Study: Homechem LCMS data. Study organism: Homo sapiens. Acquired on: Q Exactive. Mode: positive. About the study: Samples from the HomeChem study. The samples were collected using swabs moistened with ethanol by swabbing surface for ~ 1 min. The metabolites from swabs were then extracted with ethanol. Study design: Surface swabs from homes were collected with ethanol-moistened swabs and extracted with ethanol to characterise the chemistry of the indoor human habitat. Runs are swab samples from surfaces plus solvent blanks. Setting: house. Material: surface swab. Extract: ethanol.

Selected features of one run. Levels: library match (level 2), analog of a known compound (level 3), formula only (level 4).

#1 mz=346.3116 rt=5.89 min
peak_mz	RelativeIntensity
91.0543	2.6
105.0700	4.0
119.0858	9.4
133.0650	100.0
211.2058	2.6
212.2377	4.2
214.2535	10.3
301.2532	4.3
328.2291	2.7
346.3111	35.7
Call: Main product ions: 301.2532 C21H33O+, 214.2535 C14H32N+, 133.0650 C9H9O+, 119.0858 C9H11+. C23H40NO+; most likely C23H40NO as [M]+. No structure assigned. (p = 0.72).
Possible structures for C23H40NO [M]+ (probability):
18% CCCCCCCCCCCC[N+](C)(C)Cc1ccc(C(C)=O)cc1 (in silico)
82% other

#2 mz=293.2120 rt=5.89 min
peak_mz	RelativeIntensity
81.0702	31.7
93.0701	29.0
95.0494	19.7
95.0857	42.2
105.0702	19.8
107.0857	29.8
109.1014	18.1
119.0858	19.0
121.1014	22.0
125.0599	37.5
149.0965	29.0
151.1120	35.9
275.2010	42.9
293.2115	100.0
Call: Fragment formulas: 275.2010 C18H27O2+, 125.0599 C7H9O2+, 95.0857 C7H11+. Composition C18H29O3+; not identified further. Likely class: Fatty Acyls. (p = 1.00)

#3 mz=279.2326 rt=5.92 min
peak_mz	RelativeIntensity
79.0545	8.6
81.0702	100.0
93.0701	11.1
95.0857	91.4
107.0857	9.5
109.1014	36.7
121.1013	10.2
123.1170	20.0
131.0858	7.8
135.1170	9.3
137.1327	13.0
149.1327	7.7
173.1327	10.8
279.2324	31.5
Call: Assigned ions: 137.1327 C10H17+, 123.1170 C9H15+, 109.1014 C8H13+, 95.0857 C7H11+, 93.0701 C7H9+, 81.0702 C6H9+. [M+H]+ of FA 18:3, C18H30O2; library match, given at the level the spectrum supports. Belongs to fatty acid.

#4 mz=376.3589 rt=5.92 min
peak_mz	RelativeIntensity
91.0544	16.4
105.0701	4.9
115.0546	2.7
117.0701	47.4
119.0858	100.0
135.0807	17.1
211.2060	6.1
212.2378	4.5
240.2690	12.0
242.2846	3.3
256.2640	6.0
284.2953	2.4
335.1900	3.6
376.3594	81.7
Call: Fragments: 119.0858 C9H11+, 117.0701 C9H9+. Composition C25H46NO+; not identified further. Likely class: Benzene and substituted derivatives. (p = 0.92)

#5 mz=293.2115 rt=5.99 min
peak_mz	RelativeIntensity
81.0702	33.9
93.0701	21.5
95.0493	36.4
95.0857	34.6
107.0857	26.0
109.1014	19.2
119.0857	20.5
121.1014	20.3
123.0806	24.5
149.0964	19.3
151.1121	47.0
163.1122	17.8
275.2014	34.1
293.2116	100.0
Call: Fragment formulas: 151.1121 C10H15O+, 95.0857 C7H11+, 95.0493 C6H7O+. Composition C18H29O3+; not identified further. (p = 1.00)

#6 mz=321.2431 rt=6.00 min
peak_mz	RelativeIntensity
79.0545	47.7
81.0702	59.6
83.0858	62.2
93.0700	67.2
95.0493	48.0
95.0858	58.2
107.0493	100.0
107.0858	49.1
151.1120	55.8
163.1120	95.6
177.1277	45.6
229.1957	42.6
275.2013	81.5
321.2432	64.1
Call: Main product ions: 275.2013 C18H27O2+, 163.1120 C11H15O+, 107.0493 C7H7O+, 93.0700 C7H9+. Composition C20H33O3+; not identified further. (p = 1.00)

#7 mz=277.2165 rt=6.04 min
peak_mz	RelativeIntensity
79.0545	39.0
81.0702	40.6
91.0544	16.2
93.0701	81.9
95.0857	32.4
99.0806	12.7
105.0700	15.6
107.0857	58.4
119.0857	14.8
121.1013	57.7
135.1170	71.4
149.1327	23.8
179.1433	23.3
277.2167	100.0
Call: Fragment formulas: 135.1170 C10H15+, 121.1013 C9H13+, 107.0857 C8H11+, 93.0701 C7H9+. Composition C18H29O2+; not identified further. May be an in-source fragment. (p = 1.00)

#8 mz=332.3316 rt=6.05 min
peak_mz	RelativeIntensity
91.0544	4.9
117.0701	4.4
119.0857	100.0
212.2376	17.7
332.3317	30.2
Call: Main product ions: 212.2376 C14H30N+, 119.0857 C9H11+. Composition C23H42N+; not identified further. Likely class: Benzene and substituted derivatives. (p = 1.00)

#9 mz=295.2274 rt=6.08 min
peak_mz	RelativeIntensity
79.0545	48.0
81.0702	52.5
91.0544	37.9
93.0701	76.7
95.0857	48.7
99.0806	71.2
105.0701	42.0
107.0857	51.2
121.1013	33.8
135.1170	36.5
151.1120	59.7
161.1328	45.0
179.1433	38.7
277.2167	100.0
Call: Fragment formulas: 277.2167 C18H29O2+, 93.0701 C7H9+. Composition C18H31O3+; not identified further. (p = 1.00)

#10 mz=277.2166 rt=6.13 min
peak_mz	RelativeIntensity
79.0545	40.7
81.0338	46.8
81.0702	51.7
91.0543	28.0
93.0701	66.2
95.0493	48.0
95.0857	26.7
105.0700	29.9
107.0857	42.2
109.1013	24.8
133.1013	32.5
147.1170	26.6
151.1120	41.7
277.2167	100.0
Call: Assigned ions: 95.0493 C6H7O+, 93.0701 C7H9+, 81.0702 C6H9+. Composition C18H29O2+; not identified further. (p = 1.00)

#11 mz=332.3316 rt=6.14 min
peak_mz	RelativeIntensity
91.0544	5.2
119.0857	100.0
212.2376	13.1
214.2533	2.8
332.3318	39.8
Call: Main product ions: 212.2376 C14H30N+, 119.0857 C9H11+, 91.0544 C7H7+. Composition C23H42N+; not identified further. Likely class: Benzene and substituted derivatives. (p = 1.00)

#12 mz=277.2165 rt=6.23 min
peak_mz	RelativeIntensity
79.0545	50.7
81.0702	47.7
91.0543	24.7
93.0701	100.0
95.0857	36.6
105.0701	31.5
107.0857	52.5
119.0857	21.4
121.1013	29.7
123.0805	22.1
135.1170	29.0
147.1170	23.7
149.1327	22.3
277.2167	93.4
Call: Fragment formulas: 107.0857 C8H11+, 93.0701 C7H9+, 79.0545 C6H7+. Composition C18H29O2+; not identified further. (p = 1.00)

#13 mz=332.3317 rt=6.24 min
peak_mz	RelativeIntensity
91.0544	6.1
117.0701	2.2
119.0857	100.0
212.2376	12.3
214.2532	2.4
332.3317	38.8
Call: Main product ions: 212.2376 C14H30N+, 119.0857 C9H11+. Composition C23H42N+; not identified further. Likely class: Benzene and substituted derivatives. (p = 1.00)

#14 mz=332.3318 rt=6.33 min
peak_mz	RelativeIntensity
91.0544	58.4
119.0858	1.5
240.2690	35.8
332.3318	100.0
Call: Main product ions: 240.2690 C16H34N+, 91.0544 C7H7+. [M]+ of C23H42N: Benzyl-dimethyl-tetradecylammonium, CCCCCCCCCCCCCC[N+](C)(C)Cc1ccccc1, or an isomer much like it. Likely class: Benzene and substituted derivatives. (p = 0.99).
Possible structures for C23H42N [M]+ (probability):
99% Benzyl-dimethyl-tetradecylammonium, CCCCCCCCCCCCCC[N+](C)(C)Cc1ccccc1
1% other

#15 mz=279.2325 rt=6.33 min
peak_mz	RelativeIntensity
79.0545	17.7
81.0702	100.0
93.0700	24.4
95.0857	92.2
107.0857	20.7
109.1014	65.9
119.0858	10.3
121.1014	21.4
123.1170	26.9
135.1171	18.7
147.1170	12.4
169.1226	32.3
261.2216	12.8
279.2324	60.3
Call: Peaks explained: 109.1014 C8H13+, 95.0857 C7H11+, 81.0702 C6H9+. Composition C18H31O2+; not identified further. Likely class: Fatty Acyls. (p = 1.00)

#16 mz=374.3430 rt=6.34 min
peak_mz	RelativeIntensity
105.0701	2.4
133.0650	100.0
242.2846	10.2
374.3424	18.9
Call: Peaks explained: 242.2846 C16H36N+, 133.0650 C9H9O+. Composition C25H44NO+; not identified further. (p = 0.99)

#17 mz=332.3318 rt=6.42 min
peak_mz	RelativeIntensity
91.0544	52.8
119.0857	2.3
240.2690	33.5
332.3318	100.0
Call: Assigned ions: 240.2690 C16H34N+, 119.0857 C9H11+, 91.0544 C7H7+. [M]+ of C23H42N: Benzyl-dimethyl-tetradecylammonium, CCCCCCCCCCCCCC[N+](C)(C)Cc1ccccc1, or an isomer much like it. Likely class: Benzene and substituted derivatives. (p = 0.99).
Possible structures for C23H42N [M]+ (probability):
99% Benzyl-dimethyl-tetradecylammonium, CCCCCCCCCCCCCC[N+](C)(C)Cc1ccccc1
1% other

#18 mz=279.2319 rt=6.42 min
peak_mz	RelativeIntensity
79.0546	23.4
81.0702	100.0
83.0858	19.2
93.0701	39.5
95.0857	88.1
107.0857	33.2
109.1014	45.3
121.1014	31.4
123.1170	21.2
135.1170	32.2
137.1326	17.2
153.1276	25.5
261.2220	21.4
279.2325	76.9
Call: Assigned ions: 135.1170 C10H15+, 109.1014 C8H13+, 107.0857 C8H11+, 95.0857 C7H11+, 93.0701 C7H9+, 81.0702 C6H9+. Composition C18H31O2+; not identified further. Likely class: Fatty Acyls. (p = 1.00)

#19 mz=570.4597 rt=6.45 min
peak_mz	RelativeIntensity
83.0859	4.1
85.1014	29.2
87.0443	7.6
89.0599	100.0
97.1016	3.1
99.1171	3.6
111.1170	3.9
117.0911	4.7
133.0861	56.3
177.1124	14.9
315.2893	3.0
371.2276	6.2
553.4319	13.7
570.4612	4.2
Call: Main product ions: 553.4319 C29H61O9+, 177.1124 C8H17O4+, 133.0861 C6H13O3+, 89.0599 C4H9O2+, 87.0443 C4H7O2+, 85.1014 C6H13+. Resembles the [M+NH4]+ spectrum of Polidocanol (CCCCCCCCCCCCOCCOCCOCCOCCOCCOCCOCCOCCOCCO, m/z 600.4681); the precursor differs by -CH2O. Ion C29H64NO9+, neutral C29H60O9. Treat the relationship as a lead only.

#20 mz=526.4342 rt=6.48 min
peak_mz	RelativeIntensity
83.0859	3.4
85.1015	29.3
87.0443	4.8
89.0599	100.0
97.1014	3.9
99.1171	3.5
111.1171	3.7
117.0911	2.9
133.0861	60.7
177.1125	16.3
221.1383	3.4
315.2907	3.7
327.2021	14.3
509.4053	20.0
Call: Main product ions: 509.4053 C27H57O8+, 327.2021 C14H31O8+, 85.1015 C6H13+. C27H60NO8+; most likely C27H56O8 as [M+NH4]+. No structure assigned. Likely class: Organooxygen compounds. (p = 0.96).
Possible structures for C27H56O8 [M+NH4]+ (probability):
19% CCCCCCCCCCCCCOCCOCCOCCOCCOCCOCCOCCO
10% CCCCCCCCCCCC(C)OCCOCCOCCOCCOCCOCCOCCO (in silico)
71% other
